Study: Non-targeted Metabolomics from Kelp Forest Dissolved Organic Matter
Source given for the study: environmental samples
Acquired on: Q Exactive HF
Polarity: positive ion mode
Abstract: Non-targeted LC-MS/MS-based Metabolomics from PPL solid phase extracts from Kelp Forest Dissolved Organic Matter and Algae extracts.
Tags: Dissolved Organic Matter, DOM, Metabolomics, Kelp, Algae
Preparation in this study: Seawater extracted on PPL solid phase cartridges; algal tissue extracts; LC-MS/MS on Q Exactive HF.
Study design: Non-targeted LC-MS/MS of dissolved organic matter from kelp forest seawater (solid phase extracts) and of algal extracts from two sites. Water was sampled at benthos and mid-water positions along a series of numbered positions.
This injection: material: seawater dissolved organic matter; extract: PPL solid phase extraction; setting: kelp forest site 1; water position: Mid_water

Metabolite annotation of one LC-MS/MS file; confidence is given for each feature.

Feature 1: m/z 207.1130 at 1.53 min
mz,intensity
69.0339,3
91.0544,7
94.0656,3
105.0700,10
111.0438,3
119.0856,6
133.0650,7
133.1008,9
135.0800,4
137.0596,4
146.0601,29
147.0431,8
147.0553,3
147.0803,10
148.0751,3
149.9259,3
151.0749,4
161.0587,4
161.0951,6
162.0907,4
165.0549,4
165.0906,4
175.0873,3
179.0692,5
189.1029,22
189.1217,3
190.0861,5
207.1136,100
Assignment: Main product ions: 189.1029 C11H13N2O+, 147.0803 C10H11O+, 146.0601 C9H8NO+, 105.0700 C8H9+. Composition C11H15N2O2+; not identified further.
Candidates for C11H14N2O2 [M+H]+, with the chance of each: 0.25 O=c1cccc2n1CC1CC2CN(O)C1; 0.75 not listed

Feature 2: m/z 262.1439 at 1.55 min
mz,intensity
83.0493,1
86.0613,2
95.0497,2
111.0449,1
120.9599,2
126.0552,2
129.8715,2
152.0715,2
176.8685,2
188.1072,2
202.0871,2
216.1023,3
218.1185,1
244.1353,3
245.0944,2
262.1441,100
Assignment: Fragment formulas: 216.1023 C13H14NO2+, 188.1072 C12H14NO+. Composition C15H20NO3+; not identified further.

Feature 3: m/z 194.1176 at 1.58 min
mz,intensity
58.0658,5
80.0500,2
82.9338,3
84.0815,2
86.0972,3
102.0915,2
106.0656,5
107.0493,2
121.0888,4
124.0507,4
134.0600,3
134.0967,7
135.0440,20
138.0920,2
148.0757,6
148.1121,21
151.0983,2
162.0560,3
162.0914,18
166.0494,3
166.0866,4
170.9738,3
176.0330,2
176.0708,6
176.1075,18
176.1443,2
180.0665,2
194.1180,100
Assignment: Fragment formulas: 176.1075 C11H14NO+, 162.0914 C10H12NO+, 148.1121 C10H14N+, 148.0757 C9H10NO+, 135.0440 C8H7O2+, 134.0967 C9H12N+. Composition C11H16NO2+; not identified further.

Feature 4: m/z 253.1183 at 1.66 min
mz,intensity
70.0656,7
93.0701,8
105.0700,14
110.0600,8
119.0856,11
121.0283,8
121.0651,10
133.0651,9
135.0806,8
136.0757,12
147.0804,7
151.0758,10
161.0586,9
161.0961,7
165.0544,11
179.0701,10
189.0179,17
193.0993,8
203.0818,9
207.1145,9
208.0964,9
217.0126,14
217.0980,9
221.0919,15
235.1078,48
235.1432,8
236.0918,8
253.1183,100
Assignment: Assigned ions: 235.1078 C12H15N2O3+, 221.0919 C11H13N2O3+. Composition C12H17N2O4+; not identified further.
Candidates for C12H16N2O4 [M+H]+, with the chance of each: 0.08 3-Hydroxyhexobarbital, CN1C(=O)N(O)C(=O)C(C)(C2=CCCCC2)C1=O; 0.06 3-ethyl-2,5-pyrazinedipropanoic acid, CCc1nc(CCC(=O)O)cnc1CCC(=O)O; 0.86 not listed

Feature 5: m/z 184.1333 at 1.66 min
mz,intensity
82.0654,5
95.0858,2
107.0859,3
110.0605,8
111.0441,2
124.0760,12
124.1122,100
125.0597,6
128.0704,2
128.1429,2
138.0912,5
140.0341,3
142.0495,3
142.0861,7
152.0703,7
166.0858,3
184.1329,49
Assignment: Fragment formulas: 124.1122 C8H14N+, 124.0760 C7H10NO+, 110.0605 C6H8NO+. Composition C10H18NO2+; not identified further.
